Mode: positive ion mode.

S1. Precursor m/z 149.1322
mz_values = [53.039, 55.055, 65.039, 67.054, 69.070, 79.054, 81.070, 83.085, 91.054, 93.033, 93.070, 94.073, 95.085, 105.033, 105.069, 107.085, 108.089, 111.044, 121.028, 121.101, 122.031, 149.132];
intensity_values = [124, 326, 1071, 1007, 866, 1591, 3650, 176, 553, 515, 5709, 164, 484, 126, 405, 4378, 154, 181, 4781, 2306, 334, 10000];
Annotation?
The ion is C11H17+. Retention time: 6.7 min.
Assigned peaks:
55.055 = C4H7+
65.039 = C5H5+
67.054 = C5H7+
69.070 = C5H9+
79.054 = C6H7+
81.070 = C6H9+
91.054 = C7H7+
93.070 = C7H9+
95.085 = C7H11+
105.069 = C8H9+
107.085 = C8H11+
121.101 = C9H13+
149.132 = C11H17+ precursor

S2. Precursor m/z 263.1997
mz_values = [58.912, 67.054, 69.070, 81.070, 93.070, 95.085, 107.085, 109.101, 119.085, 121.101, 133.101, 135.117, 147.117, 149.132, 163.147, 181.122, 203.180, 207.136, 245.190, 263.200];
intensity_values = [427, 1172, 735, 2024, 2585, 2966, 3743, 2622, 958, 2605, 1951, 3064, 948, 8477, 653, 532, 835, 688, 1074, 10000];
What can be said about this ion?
The ion is C17H27O2+. Retention time: 6.7 min.
Assigned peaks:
67.054 = C5H7+
69.070 = C5H9+
81.070 = C6H9+
93.070 = C7H9+
95.085 = C7H11+
107.085 = C8H11+
109.101 = C8H13+
119.085 = C9H11+
121.101 = C9H13+
133.101 = C10H13+
135.117 = C10H15+
147.117 = C11H15+
149.132 = C11H17+
163.147 = C12H19+
181.122 = C11H17O2+
245.190 = C17H25O+
263.200 = C17H27O2+ precursor

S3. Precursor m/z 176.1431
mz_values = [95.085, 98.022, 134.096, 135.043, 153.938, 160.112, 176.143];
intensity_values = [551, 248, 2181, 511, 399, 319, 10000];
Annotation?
The ion is C12H18N+. Retention time: 6.7 min.
Assigned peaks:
95.085 = C7H11+
134.096 = C9H12N+
160.112 = C11H14N+
176.143 = C12H18N+ precursor

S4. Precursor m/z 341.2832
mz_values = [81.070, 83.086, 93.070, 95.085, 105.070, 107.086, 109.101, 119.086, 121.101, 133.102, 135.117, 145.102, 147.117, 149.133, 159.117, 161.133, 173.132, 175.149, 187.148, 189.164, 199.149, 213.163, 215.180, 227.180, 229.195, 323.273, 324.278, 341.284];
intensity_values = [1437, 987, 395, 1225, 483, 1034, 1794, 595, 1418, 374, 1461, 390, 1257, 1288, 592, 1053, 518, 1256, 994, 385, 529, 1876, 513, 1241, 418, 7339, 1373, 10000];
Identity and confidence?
The ion is C24H37O+. Retention time: 6.6 min.
Chance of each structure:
CC(CCC=O)C1CCC2C3CCC4CC(O)CCC4(C)C3=CCC12C as [M+H-H2O]+ (0.04)
CC(=O)CCCC1CCC2C3CC=C4CC(O)CCC4(C)C3CCC12C as [M+H-H2O]+ (0.03)
Lithocholic acid, CC(CCC(=O)O)C1CCC2C3CCC4CC(O)CCC4(C)C3CCC12C as [M+H-2H2O]+ (0.03)
not listed (0.90)
Assigned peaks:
81.070 = C6H9+
83.086 = C6H11+
93.070 = C7H9+
95.085 = C7H11+
105.070 = C8H9+
107.086 = C8H11+
109.101 = C8H13+
119.086 = C9H11+
121.101 = C9H13+
133.102 = C10H13+
135.117 = C10H15+
145.102 = C11H13+
147.117 = C11H15+
149.133 = C11H17+
159.117 = C12H15+
161.133 = C12H17+
173.132 = C13H17+
175.149 = C13H19+
187.148 = C14H19+
189.164 = C14H21+
199.149 = C15H19+
213.163 = C16H21+
215.180 = C16H23+
227.180 = C17H23+
229.195 = C17H25+
323.273 = C24H35+
341.284 = C24H37O+ precursor

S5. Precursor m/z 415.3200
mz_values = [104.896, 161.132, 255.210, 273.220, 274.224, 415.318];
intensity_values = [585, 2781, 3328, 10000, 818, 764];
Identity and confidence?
The ion is C27H43O3+. Retention time: 6.7 min.
Chance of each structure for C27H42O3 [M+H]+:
CC1COC23OC4CC5C6CCC7CC(O)CCC7(C)C6CCC5(C)C4C2(C)C3C1 (0.07)
CC1C=CC2(OC1)OC1CC3C4CCC5CC(O)CCC5(C)C4CCC3(C)C1C2C (in silico) (0.05)
not listed (0.88)
Assigned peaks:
161.132 = C12H17+
255.210 = C19H27+
273.220 = C19H29O+
415.318 = C27H43O3+ precursor

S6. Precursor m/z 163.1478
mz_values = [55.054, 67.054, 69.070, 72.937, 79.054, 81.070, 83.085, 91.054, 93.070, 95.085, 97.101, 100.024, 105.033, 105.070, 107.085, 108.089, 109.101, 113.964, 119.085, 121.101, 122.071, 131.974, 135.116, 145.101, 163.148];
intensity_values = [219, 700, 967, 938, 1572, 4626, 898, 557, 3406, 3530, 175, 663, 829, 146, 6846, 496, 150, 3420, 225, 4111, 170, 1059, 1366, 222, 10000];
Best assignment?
The ion is C12H19+. Retention time: 6.7 min.
Assigned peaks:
67.054 = C5H7+
69.070 = C5H9+
79.054 = C6H7+
81.070 = C6H9+
83.085 = C6H11+
91.054 = C7H7+
93.070 = C7H9+
95.085 = C7H11+
107.085 = C8H11+
121.101 = C9H13+
135.116 = C10H15+
163.148 = C12H19+ precursor

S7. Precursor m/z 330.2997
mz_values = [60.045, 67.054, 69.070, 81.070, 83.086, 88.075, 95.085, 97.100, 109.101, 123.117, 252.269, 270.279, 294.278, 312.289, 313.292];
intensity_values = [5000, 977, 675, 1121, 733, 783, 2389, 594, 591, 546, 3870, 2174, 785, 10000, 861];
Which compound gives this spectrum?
Ion C19H40NO3+, likely [M+H]+ of C19H39NO3; structure open. Likely class: Sphingolipids. Retention time: 6.6 min.
Assigned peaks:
60.045 = C2H6NO+
67.054 = C5H7+
69.070 = C5H9+
81.070 = C6H9+
83.086 = C6H11+
88.075 = C4H10NO+
95.085 = C7H11+
97.100 = C7H13+
109.101 = C8H13+
123.117 = C9H15+
252.269 = C17H34N+
270.279 = C17H36NO+
294.278 = C19H36NO+
312.289 = C19H38NO2+

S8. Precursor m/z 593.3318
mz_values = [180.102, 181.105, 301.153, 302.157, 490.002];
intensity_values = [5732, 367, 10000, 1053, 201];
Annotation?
The ion is C33H45N4O6+. Likely class: Tetrapyrroles and derivatives. Retention time: 6.6 min.
Assigned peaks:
180.102 = C10H14NO2+
301.153 = C17H21N2O3+

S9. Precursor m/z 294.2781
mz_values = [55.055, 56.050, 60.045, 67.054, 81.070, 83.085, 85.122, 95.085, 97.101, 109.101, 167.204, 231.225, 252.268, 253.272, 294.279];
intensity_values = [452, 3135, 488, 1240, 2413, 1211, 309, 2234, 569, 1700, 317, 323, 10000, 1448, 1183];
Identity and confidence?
Best ion formula, uncertain: C19H36NO+. Retention time: 6.8 min.
Assigned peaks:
55.055 = C4H7+
56.050 = C3H6N+
60.045 = C2H6NO+
67.054 = C5H7+
81.070 = C6H9+
83.085 = C6H11+
95.085 = C7H11+
97.101 = C7H13+
109.101 = C8H13+
252.268 = C17H34N+
294.279 = C19H36NO+ precursor

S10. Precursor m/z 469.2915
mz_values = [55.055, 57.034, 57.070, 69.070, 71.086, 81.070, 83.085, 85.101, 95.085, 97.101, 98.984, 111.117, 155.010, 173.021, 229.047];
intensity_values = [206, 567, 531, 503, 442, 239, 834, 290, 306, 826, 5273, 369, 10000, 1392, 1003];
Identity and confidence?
Lipid LPG O-16:1 (C22H45O8P, [M+H]+); chains and positions are not fixed. Retention time: 6.6 min.
Assigned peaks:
57.034 = C3H5O+
57.070 = C4H9+
69.070 = C5H9+
71.086 = C5H11+
83.085 = C6H11+
97.101 = C7H13+
98.984 = H4O4P+
155.010 = C3H8O5P+
173.021 = C3H10O6P+
229.047 = C6H14O7P+

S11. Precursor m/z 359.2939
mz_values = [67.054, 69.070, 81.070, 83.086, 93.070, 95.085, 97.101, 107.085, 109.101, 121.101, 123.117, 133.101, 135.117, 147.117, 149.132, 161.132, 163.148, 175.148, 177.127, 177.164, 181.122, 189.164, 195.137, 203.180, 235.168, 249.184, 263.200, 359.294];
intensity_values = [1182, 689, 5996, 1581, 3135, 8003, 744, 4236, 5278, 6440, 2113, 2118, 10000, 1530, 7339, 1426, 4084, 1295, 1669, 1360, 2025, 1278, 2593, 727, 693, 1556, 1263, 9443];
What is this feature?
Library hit: Lithocholic acid; C24H40O3; [M+H-H2O]+; C1CC2C3CCC4CC(O)CCC4(C)C3CCC2(C)C1C(C)CCC(=O)O. Retention time: 6.6 min.
Assigned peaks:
67.054 = C5H7+
69.070 = C5H9+
81.070 = C6H9+
83.086 = C6H11+
93.070 = C7H9+
95.085 = C7H11+
97.101 = C7H13+
107.085 = C8H11+
109.101 = C8H13+
121.101 = C9H13+
123.117 = C9H15+
133.101 = C10H13+
135.117 = C10H15+
147.117 = C11H15+
149.132 = C11H17+
161.132 = C12H17+
163.148 = C12H19+
175.148 = C13H19+
177.127 = C12H17O+
177.164 = C13H21+
181.122 = C11H17O2+
189.164 = C14H21+
195.137 = C12H19O2+
203.180 = C15H23+
235.168 = C15H23O2+
249.184 = C16H25O2+
263.200 = C17H27O2+
359.294 = C24H39O2+ precursor

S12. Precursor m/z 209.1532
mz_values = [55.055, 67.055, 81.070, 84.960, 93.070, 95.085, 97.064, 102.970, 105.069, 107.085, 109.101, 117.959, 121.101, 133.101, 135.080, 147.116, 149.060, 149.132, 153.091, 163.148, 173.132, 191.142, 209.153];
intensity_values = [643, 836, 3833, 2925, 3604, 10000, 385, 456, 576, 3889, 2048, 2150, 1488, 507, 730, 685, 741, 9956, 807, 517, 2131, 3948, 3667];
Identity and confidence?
The ion is C13H21O2+. Retention time: 6.7 min.
Assigned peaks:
55.055 = C4H7+
67.055 = C5H7+
81.070 = C6H9+
93.070 = C7H9+
95.085 = C7H11+
105.069 = C8H9+
107.085 = C8H11+
109.101 = C8H13+
121.101 = C9H13+
133.101 = C10H13+
135.080 = C9H11O+
147.116 = C11H15+
149.132 = C11H17+
153.091 = C9H13O2+
163.148 = C12H19+
173.132 = C13H17+
191.142 = C13H19O+
209.153 = C13H21O2+ precursor

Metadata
Species: Rattus
Acquired on: Q Exactive
Preparation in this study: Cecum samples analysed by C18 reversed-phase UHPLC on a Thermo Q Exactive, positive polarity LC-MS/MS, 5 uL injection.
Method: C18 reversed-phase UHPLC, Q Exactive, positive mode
Material: cecum
Study: SEED - Rat Cecum
